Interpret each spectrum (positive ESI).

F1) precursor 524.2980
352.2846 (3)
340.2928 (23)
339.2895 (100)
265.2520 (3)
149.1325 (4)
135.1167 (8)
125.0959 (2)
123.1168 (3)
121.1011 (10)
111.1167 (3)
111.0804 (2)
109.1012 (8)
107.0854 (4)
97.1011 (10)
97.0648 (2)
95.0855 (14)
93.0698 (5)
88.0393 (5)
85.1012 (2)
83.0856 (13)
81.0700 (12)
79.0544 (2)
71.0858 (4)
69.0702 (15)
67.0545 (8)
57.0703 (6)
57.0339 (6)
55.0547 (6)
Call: Composition C24H47NO9P+; not identified further. Class: Glycerophospholipids. Elutes at 240 s.
Annotated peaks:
55.0547 C4H7+
57.0339 C3H5O+
57.0703 C4H9+
67.0545 C5H7+
69.0702 C5H9+
81.0700 C6H9+
83.0856 C6H11+
88.0393 C3H6NO2+
93.0698 C7H9+
95.0855 C7H11+
97.1011 C7H13+
107.0854 C8H11+
109.1012 C8H13+
135.1167 C10H15+
339.2895 C21H39O3+

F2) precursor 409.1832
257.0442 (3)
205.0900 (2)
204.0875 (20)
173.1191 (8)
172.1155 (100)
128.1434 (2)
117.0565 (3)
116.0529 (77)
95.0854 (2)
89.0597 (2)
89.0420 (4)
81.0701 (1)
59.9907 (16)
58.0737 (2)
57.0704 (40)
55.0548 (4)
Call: Unassigned. Elutes at 326 s.

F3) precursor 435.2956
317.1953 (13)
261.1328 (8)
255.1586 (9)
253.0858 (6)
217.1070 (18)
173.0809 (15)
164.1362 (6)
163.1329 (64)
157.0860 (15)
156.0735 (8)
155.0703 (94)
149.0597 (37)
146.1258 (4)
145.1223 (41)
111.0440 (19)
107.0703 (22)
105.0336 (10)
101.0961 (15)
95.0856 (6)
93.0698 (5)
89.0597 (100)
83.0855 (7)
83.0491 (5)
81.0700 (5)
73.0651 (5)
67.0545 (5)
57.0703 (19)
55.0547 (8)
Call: Neutral formula C22H42O8 ([M+H]+); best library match Bis[2-(2-butoxyethoxy)ethyl] hexandioate, SMILES CCCCOCCOCCOC(=O)CCCCC(=O)OCCOCCOCCCC. Elutes at 250 s.
Annotated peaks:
55.0547 C4H7+
57.0703 C4H9+
67.0545 C5H7+
73.0651 C4H9O+
83.0491 C5H7O+
83.0855 C6H11+
89.0597 C4H9O2+
101.0961 C6H13O+
107.0703 C4H11O3+
111.0440 C6H7O2+
145.1223 C8H17O2+
155.0703 C8H11O3+
157.0860 C8H13O3+
163.1329 C8H19O3+
173.0809 C8H13O4+
217.1070 C10H17O5+
261.1328 C12H21O6+
317.1953 C16H29O6+

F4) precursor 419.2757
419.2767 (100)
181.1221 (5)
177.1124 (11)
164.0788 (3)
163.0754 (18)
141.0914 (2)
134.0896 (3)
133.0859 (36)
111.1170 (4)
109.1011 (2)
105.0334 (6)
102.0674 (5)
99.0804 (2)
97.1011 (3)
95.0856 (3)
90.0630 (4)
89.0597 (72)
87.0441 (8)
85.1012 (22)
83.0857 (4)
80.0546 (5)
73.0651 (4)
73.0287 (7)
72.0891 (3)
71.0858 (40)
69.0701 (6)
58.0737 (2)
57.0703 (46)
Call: Ion C23H40NaO5+, likely [M+Na]+ of C23H40O5; structure open. Another ion of the same compound would help confirm this. Elutes at 269 s.
Annotated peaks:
57.0703 C4H9+
69.0701 C5H9+
71.0858 C5H11+
73.0287 C3H5O2+
73.0651 C4H9O+
83.0857 C6H11+
85.1012 C6H13+
87.0441 C4H7O2+
97.1011 C7H13+
105.0334 C7H5O+
111.1170 C8H15+
163.0754 C10H11O2+
181.1221 C11H17O2+
419.2767 precursor

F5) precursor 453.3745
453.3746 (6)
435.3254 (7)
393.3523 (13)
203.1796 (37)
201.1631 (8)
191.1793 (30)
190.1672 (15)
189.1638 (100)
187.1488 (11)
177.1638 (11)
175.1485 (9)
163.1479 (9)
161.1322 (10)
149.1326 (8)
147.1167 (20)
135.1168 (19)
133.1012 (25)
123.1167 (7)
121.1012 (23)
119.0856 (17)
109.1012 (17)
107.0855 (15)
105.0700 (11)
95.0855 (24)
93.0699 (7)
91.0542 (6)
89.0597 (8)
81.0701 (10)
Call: Composition C31H49O2+; not identified further. Class: Prenol lipids. Elutes at 319 s.
Annotated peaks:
81.0701 C6H9+
91.0542 C7H7+
93.0699 C7H9+
95.0855 C7H11+
105.0700 C8H9+
107.0855 C8H11+
109.1012 C8H13+
119.0856 C9H11+
123.1167 C9H15+
133.1012 C10H13+
135.1168 C10H15+
147.1167 C11H15+
149.1326 C11H17+
161.1322 C12H17+
163.1479 C12H19+
175.1485 C13H19+
177.1638 C13H21+
187.1488 C14H19+
189.1638 C14H21+
191.1793 C14H23+
201.1631 C15H21+
203.1796 C15H23+
393.3523 C29H45+ (C2H4O2 lost)
453.3746 precursor

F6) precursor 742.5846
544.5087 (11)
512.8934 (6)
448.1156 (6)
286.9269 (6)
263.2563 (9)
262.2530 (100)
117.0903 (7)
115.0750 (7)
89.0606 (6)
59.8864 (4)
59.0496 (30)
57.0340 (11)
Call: Ion C42H80NO9+, likely [M+H]+ of C42H79NO9; structure open. Class: Sphingolipids. Elutes at 365 s.
Annotated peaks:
57.0340 C3H5O+
59.0496 C3H7O+
115.0750 C6H11O2+
117.0903 C6H13O2+
262.2530 C18H32N+
544.5087 C36H66NO2+

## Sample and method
Source: Homo sapiens
Instrument: Q Exactive
Time: day 6
Method: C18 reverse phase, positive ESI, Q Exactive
Material: oral cavity swab
Extract: ethanol-water (9:1)
